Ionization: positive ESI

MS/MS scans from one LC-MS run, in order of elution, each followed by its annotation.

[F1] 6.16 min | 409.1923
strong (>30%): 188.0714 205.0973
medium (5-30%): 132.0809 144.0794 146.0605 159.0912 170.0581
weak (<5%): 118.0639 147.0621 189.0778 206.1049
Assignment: Ion formula C22H25N4O4+; adduct and structure open.
Assigned peaks: 205.0973 = C11H13N2O2+; 188.0714 = C11H10NO2+; 159.0912 = C10H11N2+; 146.0605 = C9H8NO+; 144.0794 = C10H10N+; 132.0809 = C9H10N+; 118.0639 = C8H8N+
Structure candidates for C11H12N2O2 [2M+H]+, most likely first: Tryptophan, NC(Cc1c[nH]c2ccccc12)C(=O)O, p=0.30; none of these, p=0.70

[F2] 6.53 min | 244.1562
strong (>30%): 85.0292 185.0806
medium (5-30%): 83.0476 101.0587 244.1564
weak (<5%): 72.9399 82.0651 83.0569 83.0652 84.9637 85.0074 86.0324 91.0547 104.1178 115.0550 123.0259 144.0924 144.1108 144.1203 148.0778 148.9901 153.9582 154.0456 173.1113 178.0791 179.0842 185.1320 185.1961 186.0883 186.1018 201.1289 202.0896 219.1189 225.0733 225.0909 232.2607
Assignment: Ion formula C12H22NO4+; adduct and structure open.
Assigned peaks: 244.1564 = C12H22NO4+ (precursor); 185.0806 = C9H13O4+ (loss of C3H9N); 101.0587 = C5H9O2+; 85.0292 = C4H5O2+; 83.0476 = C5H7O+

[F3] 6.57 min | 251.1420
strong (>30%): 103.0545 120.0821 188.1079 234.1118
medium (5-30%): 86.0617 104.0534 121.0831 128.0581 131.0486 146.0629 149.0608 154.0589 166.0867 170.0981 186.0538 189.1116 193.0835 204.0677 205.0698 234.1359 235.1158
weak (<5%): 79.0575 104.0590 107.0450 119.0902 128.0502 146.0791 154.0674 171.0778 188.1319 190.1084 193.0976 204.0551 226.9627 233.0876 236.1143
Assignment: Likely formula C13H18N2O3 ([M+H]+, ion C13H19N2O3+).
Assigned peaks: 234.1118 = C13H16NO3+ (loss of NH3); 188.1079 = C12H14NO+ (loss of CH5NO2); 171.0778 = C7H11N2O3+ (loss of C6H8); 170.0981 = C12H12N+ (loss of CH7NO3); 166.0867 = C9H12NO2+ (loss of C4H7NO); 149.0608 = C9H9O2+; 131.0486 = C9H7O+; 128.0502 = C9H6N+; 120.0821 = C8H10N+; 103.0545 = C8H7+; 86.0617 = C4H8NO+
Structure candidates for C13H18N2O3 [M+H]+, most likely first: 2-(4-aminobutanoylamino)-3-phenylpropanoic acid, NCCCC(=O)NC(Cc1ccccc1)C(=O)O (in silico), p=0.21; none of these, p=0.79

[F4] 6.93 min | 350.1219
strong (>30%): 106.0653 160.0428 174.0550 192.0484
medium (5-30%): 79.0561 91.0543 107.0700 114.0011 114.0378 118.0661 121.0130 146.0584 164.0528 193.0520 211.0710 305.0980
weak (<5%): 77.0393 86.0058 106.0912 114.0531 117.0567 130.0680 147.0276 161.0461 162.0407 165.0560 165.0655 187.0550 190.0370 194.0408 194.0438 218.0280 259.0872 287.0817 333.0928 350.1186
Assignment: [M+H]+ of C16H19N3O4S: Ampicillin, CC1(C)SC2C(NC(=O)C(N)c3ccccc3)C(=O)N2C1C(=O)O, or an isomer much like it. Likely class: Lactams.
Assigned peaks: 350.1186 = C16H20N3O4S+ (precursor); 305.0980 = C15H17N2O3S+ (loss of CH3NO); 211.0710 = C9H11N2O4+; 192.0484 = C10H10NOS+; 174.0550 = C10H8NO2+; 165.0655 = C8H9N2O2+; 164.0528 = C9H10NS+; 160.0428 = C6H10NO2S+; 146.0584 = C9H8NO+; 118.0661 = C8H8N+; 114.0378 = C5H8NS+; 114.0011 = C4H4NOS+; 106.0653 = C7H8N+; 91.0543 = C7H7+; 79.0561 = C6H7+
Structure candidates for C16H19N3O4S [M+H]+, most likely first: Ampicillin, CC1(C)SC2C(NC(=O)C(N)c3ccccc3)C(=O)N2C1C(=O)O, p=0.95; none of these, p=0.05

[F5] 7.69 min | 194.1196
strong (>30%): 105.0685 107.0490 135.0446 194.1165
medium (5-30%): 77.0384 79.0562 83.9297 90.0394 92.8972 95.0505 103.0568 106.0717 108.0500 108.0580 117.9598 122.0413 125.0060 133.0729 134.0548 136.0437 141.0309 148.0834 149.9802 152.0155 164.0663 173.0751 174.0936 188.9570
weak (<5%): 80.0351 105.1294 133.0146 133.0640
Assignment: Ion formula C11H16NO2+; adduct and structure open.
Assigned peaks: 194.1165 = C11H16NO2+ (precursor); 135.0446 = C8H7O2+ (loss of C3H9N); 133.0640 = C9H9O+ (loss of C2H7NO); 107.0490 = C7H7O+ (loss of C4H9NO); 105.0685 = C8H9+ (loss of C3H7NO2); 95.0505 = C6H7O+ (loss of C5H9NO); 79.0562 = C6H7+; 77.0384 = C6H5+

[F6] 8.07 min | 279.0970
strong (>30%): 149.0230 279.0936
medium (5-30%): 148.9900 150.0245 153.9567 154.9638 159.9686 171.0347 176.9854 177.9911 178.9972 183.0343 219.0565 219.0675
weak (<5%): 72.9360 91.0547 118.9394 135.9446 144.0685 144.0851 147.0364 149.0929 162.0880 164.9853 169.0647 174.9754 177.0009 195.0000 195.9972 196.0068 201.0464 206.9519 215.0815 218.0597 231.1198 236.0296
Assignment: No annotation.

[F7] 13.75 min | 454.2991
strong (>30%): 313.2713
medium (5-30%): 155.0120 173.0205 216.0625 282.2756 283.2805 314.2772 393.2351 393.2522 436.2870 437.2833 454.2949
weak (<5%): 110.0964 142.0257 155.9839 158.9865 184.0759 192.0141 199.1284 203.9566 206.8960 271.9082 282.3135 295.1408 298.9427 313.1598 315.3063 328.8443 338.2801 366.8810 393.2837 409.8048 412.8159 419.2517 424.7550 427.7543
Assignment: [M+H]+ of LPE 16:0, C21H44NO7P (rule-based lipid annotation).
Assigned peaks: 454.2949 = C21H45NO7P+ (precursor); 436.2870 = C21H43NO6P+ (loss of H2O); 313.2713 = C19H37O3+; 216.0625 = C5H15NO6P+; 173.0205 = C3H10O6P+

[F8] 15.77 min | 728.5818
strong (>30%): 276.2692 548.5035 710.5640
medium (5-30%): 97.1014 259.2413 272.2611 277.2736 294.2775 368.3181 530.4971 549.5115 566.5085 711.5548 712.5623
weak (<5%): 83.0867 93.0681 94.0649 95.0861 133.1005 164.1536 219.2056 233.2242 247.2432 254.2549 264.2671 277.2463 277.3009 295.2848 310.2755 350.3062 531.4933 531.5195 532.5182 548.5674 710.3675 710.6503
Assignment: [M+H]+ of HexCer 35:2;O3, C41H77NO9.
Assigned peaks: 710.5640 = C41H76NO8+ (loss of H2O); 548.5035 = C35H66NO3+; 530.4971 = C35H64NO2+; 368.3181 = C22H42NO3+; 294.2775 = C19H36NO+; 276.2692 = C19H34N+; 272.2611 = C16H34NO2+; 259.2413 = C19H31+; 97.1014 = C7H13+

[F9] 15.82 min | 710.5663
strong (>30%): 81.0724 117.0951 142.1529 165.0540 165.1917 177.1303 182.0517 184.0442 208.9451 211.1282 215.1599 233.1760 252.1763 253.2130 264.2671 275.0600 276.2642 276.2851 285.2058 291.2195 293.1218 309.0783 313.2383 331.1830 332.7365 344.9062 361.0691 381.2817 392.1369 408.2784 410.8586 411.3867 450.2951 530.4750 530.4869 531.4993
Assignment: Level 3: HexCer 18:1;O2/17:2 | C41H75NO8 | [M+H]+. Co-elutes with F8, which gives this ion as a fragment: possibly formed in the source.
Assigned peaks: 408.2784 = C23H38NO5+; 313.2383 = C18H33O4+; 293.1218 = C12H21O8+; 285.2058 = C16H29O4+; 264.2671 = C18H34N+; 252.1763 = C18H22N+; 233.1760 = C12H25O4+; 184.0442 = C4H10NO7+; 165.0540 = C9H9O3+

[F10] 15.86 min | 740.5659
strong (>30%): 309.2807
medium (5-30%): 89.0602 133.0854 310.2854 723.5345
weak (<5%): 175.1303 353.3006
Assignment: Likely formula C38H74O12 ([M+NH4]+, ion C38H78NO12+).
Assigned peaks: 723.5345 = C38H75O12+ (loss of NH3); 309.2807 = C20H37O2+; 133.0854 = C6H13O3+; 89.0602 = C4H9O2+
Structure candidates for C38H74O12 [M+NH4]+, most likely first: CCCCCCCCC=CCCCCCCCC(=O)OCCOCCOCCOCCOCCOCCOCCOCCOCCOCCO (in silico), p=0.22; none of these, p=0.78

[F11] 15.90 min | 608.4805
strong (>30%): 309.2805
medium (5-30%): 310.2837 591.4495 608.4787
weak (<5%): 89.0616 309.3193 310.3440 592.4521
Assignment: Likely formula C32H62O9 ([M+NH4]+, ion C32H66NO9+).
Assigned peaks: 608.4787 = C32H66NO9+ (precursor); 591.4495 = C32H63O9+ (loss of NH3); 309.2805 = C20H37O2+
Structure candidates for C32H62O9 [M+NH4]+, most likely first: CCCCCCCCC=CCCCCCCCC(=O)OCCOCCOCCOCCOCCOCCOCCO (in silico), p=0.16; none of these, p=0.84
